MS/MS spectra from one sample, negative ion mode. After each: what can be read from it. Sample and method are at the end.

MsmsSpectrum(Spectrum=1, ParentMz=182.9876, PrecursorCharge="1-", msms=[(112.984, 100.0, "C2F3O2-"), (68.994, 57.8, "CF3-"), (119.049, 9.9)])
Call: Composition C3HF6O2-; not identified further. Class: Organooxygen compounds.

MsmsSpectrum(Spectrum=2, ParentMz=112.9843, PrecursorCharge="1-", msms=[(68.994, 100.0, "CF3-"), (112.985, 5.3, "C2F3O2- (precursor)")])
Call: Composition C2F3O2-; not identified further. May be an in-source fragment.

MsmsSpectrum(Spectrum=3, ParentMz=128.0342, PrecursorCharge="1-", msms=[(128.035, 100.0, "C5H6NO3- (precursor)"), (85.028, 9.9, "C4H5O2-"), (59.013, 2.9, "C2H3O2-"), (82.029, 1.9, "C4H4NO-"), (80.964, 1.8), (83.049, 1.1), (84.044, 1.0, "C4H6NO-"), (68.013, 0.9, "C3H2NO-"), (111.044, 0.9), (57.034, 0.8, "C3H5O-")])
Call: Composition C5H6NO3-; not identified further.

MsmsSpectrum(Spectrum=4, ParentMz=257.1753, PrecursorCharge="1-", msms=[(83.049, 100.0, "C5H7O-"), (81.034, 15.9, "C5H5O-"), (74.023, 5.3)])
Call: Likely formula C14H26O4 ([M-H]-, ion C14H25O4-).

MsmsSpectrum(Spectrum=5, ParentMz=128.0342, PrecursorCharge="1-", msms=[(128.035, 100.0, "C5H6NO3- (precursor)"), (85.028, 14.5, "C4H5O2-"), (80.964, 6.5), (59.013, 3.5, "C2H3O2-"), (79.956, 2.8), (82.029, 2.7, "C4H4NO-"), (84.045, 1.2, "C4H6NO-"), (85.065, 0.7), (68.013, 0.7, "C3H2NO-"), (101.023, 0.7, "C4H5O3-")])
Call: Composition C5H6NO3-; not identified further.

MsmsSpectrum(Spectrum=6, ParentMz=325.1835, PrecursorCharge="1-", msms=[(325.182, 100.0, "C18H29O3S- (precursor)"), (197.026, 9.7, "C9H9O3S-"), (183.012, 6.0), (198.033, 4.0, "C9H10O3S-•"), (96.959, 1.7), (281.246, 1.5), (184.018, 1.3, "C8H8O3S-•"), (80.964, 1.2, "HO3S-"), (211.041, 0.9, "C10H11O3S-"), (230.026, 0.9)])
Call: Likely formula C18H30O3S ([M-H]-, ion C18H29O3S-). Class: Benzene and substituted derivatives.
Structure candidates for C18H30O3S [M-H]-, most likely first: 4-dodecan-3-ylbenzenesulfonic acid, CCCCCCCCCC(CC)c1ccc(S(=O)(=O)O)cc1 (0.13); none of these (0.87)

MsmsSpectrum(Spectrum=7, ParentMz=211.1331, PrecursorCharge="1-", msms=[(167.143, 100.0, "C11H19O-"), (154.063, 69.2, "C8H10O3-•"), (211.134, 30.7, "C12H19O3- (precursor)"), (111.080, 27.3, "C7H11O-"), (109.065, 24.9, "C7H9O-"), (154.009, 6.8), (168.145, 6.5), (139.039, 4.7, "C7H7O3-"), (155.065, 4.2), (177.092, 4.0)])
Call: Composition C12H19O3-; not identified further.

MsmsSpectrum(Spectrum=8, ParentMz=255.2322, PrecursorCharge="1-", msms=[(255.232, 100.0, "C16H31O2- (precursor)"), (81.034, 2.4, "C5H5O-"), (125.023, 1.4), (127.111, 1.3, "C8H15O-"), (59.013, 0.9, "C2H3O2-"), (211.207, 0.8), (74.024, 0.6), (237.186, 0.6)])
Call: Composition C16H31O2-; not identified further.

MsmsSpectrum(Spectrum=9, ParentMz=135.0301, PrecursorCharge="1-", msms=[(135.031, 100.0, "C5H3N4O- (precursor)"), (92.024, 73.6, "C4H2N3-"), (99.925, 31.1)])
Call: Likely formula C5H4N4O ([M-H]-, ion C5H3N4O-).
Structure candidates for C5H4N4O [M-H]-, most likely first: Hypoxanthine, Oc1ncnc2nc[nH]c12 (0.17); 2-Hydroxypurine, O=c1ncc2[nH]cnc2[nH]1 (0.06); none of these (0.77)

MsmsSpectrum(Spectrum=10, ParentMz=211.1331, PrecursorCharge="1-", msms=[(167.143, 100.0, "C11H19O-"), (154.063, 66.3, "C8H10O3-•"), (211.134, 42.2, "C12H19O3- (precursor)"), (111.080, 28.1, "C7H11O-"), (109.065, 23.1, "C7H9O-"), (154.009, 17.2), (177.092, 7.7), (168.145, 6.5), (127.111, 5.6, "C8H15O-"), (139.039, 5.2, "C7H7O3-")])
Call: Composition C12H19O3-; not identified further.

MsmsSpectrum(Spectrum=11, ParentMz=255.2323, PrecursorCharge="1-", msms=[(255.232, 100.0, "C16H31O2- (precursor)"), (59.013, 4.0, "C2H3O2-"), (81.033, 3.0, "C5H5O-"), (211.207, 2.3), (183.175, 1.8, "C12H23O-"), (125.024, 1.5), (127.112, 1.4, "C8H15O-"), (237.185, 0.8), (57.034, 0.8, "C3H5O-"), (211.171, 0.6)])
Call: Composition C16H31O2-; not identified further.

MsmsSpectrum(Spectrum=12, ParentMz=129.0181, PrecursorCharge="1-", msms=[(85.028, 100.0, "C4H5O2-"), (80.964, 35.4), (129.019, 12.7, "C5H5O4- (precursor)"), (83.049, 4.9)])
Call: Composition C5H5O4-; not identified further.

MsmsSpectrum(Spectrum=13, ParentMz=129.0545, PrecursorCharge="1-", msms=[(85.028, 100.0, "C4H5O2-"), (129.054, 44.9, "C6H9O3- (precursor)"), (83.049, 25.3, "C5H7O-"), (85.065, 17.0, "C5H9O-"), (111.044, 16.8, "C6H7O2-"), (80.964, 16.0), (59.013, 15.0, "C2H3O2-"), (101.023, 10.8, "C4H5O3-"), (88.039, 10.7), (86.060, 10.6)])
Call: Composition C6H9O3-; not identified further.

MsmsSpectrum(Spectrum=14, ParentMz=129.0181, PrecursorCharge="1-", msms=[(85.028, 100.0, "C4H5O2-"), (80.964, 39.4), (129.019, 16.8, "C5H5O4- (precursor)"), (83.049, 6.5), (111.044, 4.2), (82.029, 4.1)])
Call: Composition C5H5O4-; not identified further.

MsmsSpectrum(Spectrum=15, ParentMz=255.2323, PrecursorCharge="1-", msms=[(255.232, 100.0, "C16H31O2- (precursor)"), (81.034, 1.7, "C5H5O-"), (59.013, 1.4, "C2H3O2-"), (211.207, 1.1), (83.050, 0.9, "C5H7O-"), (125.023, 0.9), (237.185, 0.9), (74.024, 0.8), (127.111, 0.7, "C8H15O-")])
Call: Composition C16H31O2-; not identified further.

MsmsSpectrum(Spectrum=16, ParentMz=128.0341, PrecursorCharge="1-", msms=[(128.035, 100.0, "C5H6NO3- (precursor)"), (85.028, 4.8, "C4H5O2-"), (82.029, 2.4, "C4H4NO-"), (59.013, 1.4, "C2H3O2-"), (83.049, 1.2), (84.045, 1.1, "C4H6NO-"), (85.065, 1.0), (111.044, 0.7), (80.964, 0.7), (57.034, 0.5, "C3H5O-")])
Call: Composition C5H6NO3-; not identified further.

MsmsSpectrum(Spectrum=17, ParentMz=130.0862, PrecursorCharge="1-", msms=[(130.085, 100.0, "C6H12NO2- (precursor)"), (87.044, 5.9, "C4H7O2-"), (85.028, 2.9, "C4H5O2-"), (85.065, 2.6, "C5H9O-"), (59.013, 2.2, "C2H3O2-"), (88.039, 2.2, "C3H6NO2-"), (57.034, 1.6, "C3H5O-"), (86.059, 1.0, "C4H8NO-"), (73.028, 0.9, "C3H5O2-"), (83.049, 0.8, "C5H7O-")])
Call: Composition C6H12NO2-; not identified further.

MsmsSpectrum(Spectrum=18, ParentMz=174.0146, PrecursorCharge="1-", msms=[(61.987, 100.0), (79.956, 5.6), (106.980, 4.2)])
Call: Ion formula probably C4H4N3O5-.

MsmsSpectrum(Spectrum=19, ParentMz=128.0342, PrecursorCharge="1-", msms=[(128.035, 100.0, "C5H6NO3- (precursor)"), (85.028, 7.7, "C4H5O2-"), (82.029, 2.7, "C4H4NO-"), (59.013, 2.0, "C2H3O2-"), (83.049, 1.2), (80.964, 1.1), (111.044, 0.9), (86.023, 0.7, "C3H4NO2-"), (85.065, 0.7), (84.045, 0.7, "C4H6NO-")])
Call: Composition C5H6NO3-; not identified further.

MsmsSpectrum(Spectrum=20, ParentMz=285.2064, PrecursorCharge="1-", msms=[(221.153, 100.0, "C14H21O2-"), (59.013, 89.7, "C2H3O2-"), (285.207, 54.4, "C16H29O4- (precursor)"), (223.205, 41.3, "C15H27O-"), (78.958, 36.9), (267.198, 25.4), (71.065, 19.0), (71.070, 13.7), (268.939, 13.1), (241.219, 12.9)])
Call: Composition C16H29O4-; not identified further. Class: Fatty Acyls.

MsmsSpectrum(Spectrum=21, ParentMz=313.2379, PrecursorCharge="1-", msms=[(313.240, 100.0), (251.235, 61.5, "C17H31O-"), (295.226, 51.6, "C18H31O3-"), (91.021, 18.4), (83.049, 16.2, "C5H7O-"), (59.013, 13.1, "C2H3O2-"), (252.239, 6.6), (269.249, 5.9), (296.230, 5.1), (267.231, 4.9, "C17H31O2-")])
Call: Composition C18H33O4-; not identified further. Class: Fatty Acyls.

MsmsSpectrum(Spectrum=22, ParentMz=269.2118, PrecursorCharge="1-", msms=[(269.211, 100.0, "C16H29O3- (precursor)"), (205.158, 13.6, "C14H21O-"), (62.963, 12.9), (251.201, 8.9), (59.013, 6.7, "C2H3O2-"), (225.184, 4.1, "C14H25O2-"), (141.092, 3.5, "C8H13O2-"), (88.040, 3.1), (155.107, 2.9, "C9H15O2-"), (57.034, 2.8, "C3H5O-")])
Call: Composition C16H29O3-; not identified further.

MsmsSpectrum(Spectrum=23, ParentMz=231.1596, PrecursorCharge="1-", msms=[(59.013, 100.0, "C2H3O2-"), (171.139, 30.8), (124.039, 29.9), (85.028, 27.4, "C4H5O2-"), (59.984, 25.2), (71.013, 14.7, "C3H3O2-"), (143.071, 12.0, "C7H11O3-"), (73.065, 10.0, "C4H9O-"), (79.956, 9.5), (57.033, 9.1, "C3H5O-")])
Call: Likely formula C10H20O2 ([M+CH3COO]-, ion C12H23O4-).

MsmsSpectrum(Spectrum=24, ParentMz=235.1333, PrecursorCharge="1-", msms=[(87.044, 100.0, "C4H7O2-"), (235.132, 7.9, "C14H19O3- (precursor)"), (59.013, 6.7, "C2H3O2-"), (79.956, 4.3)])
Call: Likely formula C14H20O3 ([M-H]-, ion C14H19O3-).
Structure candidates for C14H20O3 [M-H]-, most likely first: 2-(2-hydroxy-4-methylphenyl)propyl 2-methylpropanoate, Cc1ccc(C(C)COC(=O)C(C)C)c(O)c1 (in silico) (0.06); [(2R)-4-(4-hydroxyphenyl)butan-2-yl] butanoate, CCCC(=O)OC(C)CCc1ccc(O)cc1 (0.04); none of these (0.90)

MsmsSpectrum(Spectrum=25, ParentMz=128.0341, PrecursorCharge="1-", msms=[(128.035, 100.0, "C5H6NO3- (precursor)"), (85.028, 6.6, "C4H5O2-"), (82.029, 2.3, "C4H4NO-"), (83.049, 1.1), (59.013, 1.0, "C2H3O2-"), (84.044, 1.0, "C4H6NO-"), (111.044, 0.8), (101.023, 0.7, "C4H5O3-"), (57.034, 0.7, "C3H5O-"), (80.964, 0.6)])
Call: Composition C5H6NO3-; not identified further.

MsmsSpectrum(Spectrum=26, ParentMz=221.1539, PrecursorCharge="1-", msms=[(221.153, 100.0, "C14H21O2- (precursor)"), (59.013, 6.2, "C2H3O2-"), (71.049, 2.3, "C4H7O-"), (164.083, 2.1, "C10H12O2-•"), (79.956, 1.7), (205.070, 1.5), (205.123, 1.3), (121.028, 1.0, "C7H5O2-"), (73.028, 0.9, "C3H5O2-"), (69.033, 0.9, "C4H5O-")])
Call: Likely formula C14H22O2 ([M-H]-, ion C14H21O2-).
Structure candidates for C14H22O2 [M-H]-, most likely first: 2,5-Di-tert-butylhydroquinone, CC(C)(C)c1cc(O)c(C(C)(C)C)cc1O (0.47); 2,6-Di-tert-butylhydroquinone, CC(C)(C)c1cc(O)cc(C(C)(C)C)c1O (0.10); none of these (0.43)

MsmsSpectrum(Spectrum=27, ParentMz=129.0181, PrecursorCharge="1-", msms=[(85.028, 100.0, "C4H5O2-"), (129.020, 17.4), (80.964, 14.8), (83.049, 12.2), (111.044, 11.8), (85.065, 8.3), (59.013, 7.1, "C2H3O2-"), (88.039, 6.0), (82.029, 6.0), (57.034, 4.4, "C3H5O-")])
Call: Composition C5H5O4-; not identified further.

MsmsSpectrum(Spectrum=28, ParentMz=130.0862, PrecursorCharge="1-", msms=[(130.085, 100.0, "C6H12NO2- (precursor)"), (87.044, 7.3, "C4H7O2-"), (88.039, 4.9, "C3H6NO2-"), (85.065, 2.8, "C5H9O-"), (85.028, 2.5, "C4H5O2-"), (86.059, 1.9, "C4H8NO-"), (89.013, 1.8), (59.013, 1.6, "C2H3O2-"), (86.032, 1.6), (73.028, 1.2, "C3H5O2-")])
Call: Composition C6H12NO2-; not identified further.

MsmsSpectrum(Spectrum=29, ParentMz=128.0342, PrecursorCharge="1-", msms=[(128.035, 100.0, "C5H6NO3- (precursor)"), (85.028, 6.5, "C4H5O2-"), (82.029, 3.1, "C4H4NO-"), (83.049, 1.5), (59.013, 1.3, "C2H3O2-"), (85.065, 0.7), (84.045, 0.6, "C4H6NO-")])
Call: Composition C5H6NO3-; not identified further.

MsmsSpectrum(Spectrum=30, ParentMz=128.0341, PrecursorCharge="1-", msms=[(128.035, 100.0, "C5H6NO3- (precursor)"), (85.028, 6.3, "C4H5O2-"), (82.029, 2.7, "C4H4NO-"), (83.049, 1.4), (59.013, 1.3, "C2H3O2-"), (84.044, 1.1, "C4H6NO-"), (85.065, 0.8), (80.964, 0.6), (68.013, 0.6, "C3H2NO-"), (86.023, 0.6, "C3H4NO2-")])
Call: Composition C5H6NO3-; not identified further.

MsmsSpectrum(Spectrum=31, ParentMz=182.9876, PrecursorCharge="1-", msms=[(112.985, 100.0, "C2F3O2-"), (68.994, 59.7, "CF3-"), (119.049, 4.7)])
Call: Composition C3HF6O2-; not identified further.

MsmsSpectrum(Spectrum=32, ParentMz=277.1442, PrecursorCharge="1-", msms=[(134.036, 100.0, "C8H6O2-•"), (59.013, 75.2, "C2H3O2-"), (127.111, 50.5, "C8H15O-"), (205.158, 48.5, "C14H21O-"), (121.028, 39.5, "C7H5O2-"), (233.155, 18.8), (277.145, 16.3, "C16H21O4- (precursor)"), (233.190, 12.9), (147.008, 11.3), (80.964, 7.4)])
Call: Likely formula C16H22O4 ([M-H]-, ion C16H21O4-).
Structure candidates for C16H22O4 [M-H]-, most likely first: Octyl hydrogen phthalate, CCCCCCCCOC(=O)c1ccccc1C(=O)O (0.21); MEHP, CCCCC(CC)COC(=O)c1ccccc1C(=O)O (0.16); none of these (0.63)

MsmsSpectrum(Spectrum=33, ParentMz=311.1681, PrecursorCharge="1-", msms=[(311.167, 100.0, "C17H27O3S- (precursor)"), (197.026, 9.0, "C9H9O3S-"), (183.012, 8.5), (198.034, 5.0, "C9H10O3S-•"), (184.018, 1.8, "C8H8O3S-•"), (249.221, 1.2), (230.026, 0.8), (211.041, 0.6, "C10H11O3S-"), (212.050, 0.6), (267.231, 0.5)])
Call: Likely formula C17H28O3S ([M-H]-, ion C17H27O3S-).
Structure candidates for C17H28O3S [M-H]-, most likely first: 4-undecan-3-ylbenzenesulfonic acid, CCCCCCCCC(CC)c1ccc(S(=O)(=O)O)cc1 (0.13); 4-undecan-6-ylbenzenesulfonic acid, CCCCCC(CCCCC)c1ccc(S(=O)(=O)O)cc1 (0.11); C11-LAS, CCCCCCC(CCCC)c1ccc(S(=O)(=O)O)cc1 (0.07); 4-undecan-2-ylbenzenesulfonic acid, CCCCCCCCCC(C)c1ccc(S(=O)(=O)O)cc1 (0.07); none of these (0.62)

MsmsSpectrum(Spectrum=34, ParentMz=129.0181, PrecursorCharge="1-", msms=[(85.028, 100.0, "C4H5O2-"), (129.019, 20.5, "C5H5O4- (precursor)"), (80.964, 16.0), (59.013, 12.4, "C2H3O2-"), (111.044, 9.7), (83.049, 9.5), (82.029, 8.4), (85.065, 7.9), (101.023, 5.7, "C4H5O3-"), (57.034, 5.2, "C3H5O-")])
Call: Composition C5H5O4-; not identified further.

MsmsSpectrum(Spectrum=35, ParentMz=128.0342, PrecursorCharge="1-", msms=[(128.035, 100.0, "C5H6NO3- (precursor)"), (85.028, 19.1, "C4H5O2-"), (80.964, 6.4), (59.013, 4.7, "C2H3O2-"), (79.956, 3.4), (82.029, 1.8, "C4H4NO-"), (84.044, 1.1, "C4H6NO-"), (68.013, 1.0, "C3H2NO-"), (83.049, 0.9), (85.065, 0.8)])
Call: Composition C5H6NO3-; not identified further.

MsmsSpectrum(Spectrum=36, ParentMz=185.1538, PrecursorCharge="1-", msms=[(185.154, 100.0, "C11H21O2- (precursor)"), (141.091, 2.7, "C8H13O2-"), (68.994, 2.7), (97.065, 2.6, "C6H9O-"), (112.985, 1.7), (72.992, 0.9), (59.013, 0.7, "C2H3O2-"), (125.095, 0.7, "C8H13O-"), (114.989, 0.7), (123.080, 0.6, "C8H11O-")])
Call: Likely formula C11H22O2 ([M-H]-, ion C11H21O2-).

MsmsSpectrum(Spectrum=37, ParentMz=277.1436, PrecursorCharge="1-", msms=[(134.036, 100.0, "C8H6O2-•"), (127.111, 54.1, "C8H15O-"), (59.013, 48.9, "C2H3O2-"), (121.028, 41.6, "C7H5O2-"), (205.158, 38.4, "C14H21O-"), (233.156, 20.5), (277.145, 18.2, "C16H21O4- (precursor)"), (233.190, 13.6), (147.008, 11.0), (80.964, 8.6)])
Call: Likely formula C16H22O4 ([M-H]-, ion C16H21O4-). Class: Benzene and substituted derivatives.
Structure candidates for C16H22O4 [M-H]-, most likely first: Octyl hydrogen phthalate, CCCCCCCCOC(=O)c1ccccc1C(=O)O (0.21); MEHP, CCCCC(CC)COC(=O)c1ccccc1C(=O)O (0.16); none of these (0.63)

MsmsSpectrum(Spectrum=38, ParentMz=129.0182, PrecursorCharge="1-", msms=[(85.028, 100.0, "C4H5O2-"), (129.019, 21.0, "C5H5O4- (precursor)"), (83.049, 16.4), (85.065, 14.1), (82.029, 11.4), (101.023, 11.4, "C4H5O3-"), (88.039, 10.9), (59.013, 10.8, "C2H3O2-"), (80.964, 10.6), (57.034, 10.4, "C3H5O-")])
Call: Composition C5H5O4-; not identified further.

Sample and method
Organism listed for the study: Rattus norvegicus
Mass spectrometer: Thermo Q Exactive HF-X Orbitrap
This injection: method: negative ion mode, reversed phase HSS T3; material: Rat H9C2 cell line; chromatography: Reversed phase; ACQUITY UPLC HSS T3 (100 x 2.1mm,1.8um)
Project: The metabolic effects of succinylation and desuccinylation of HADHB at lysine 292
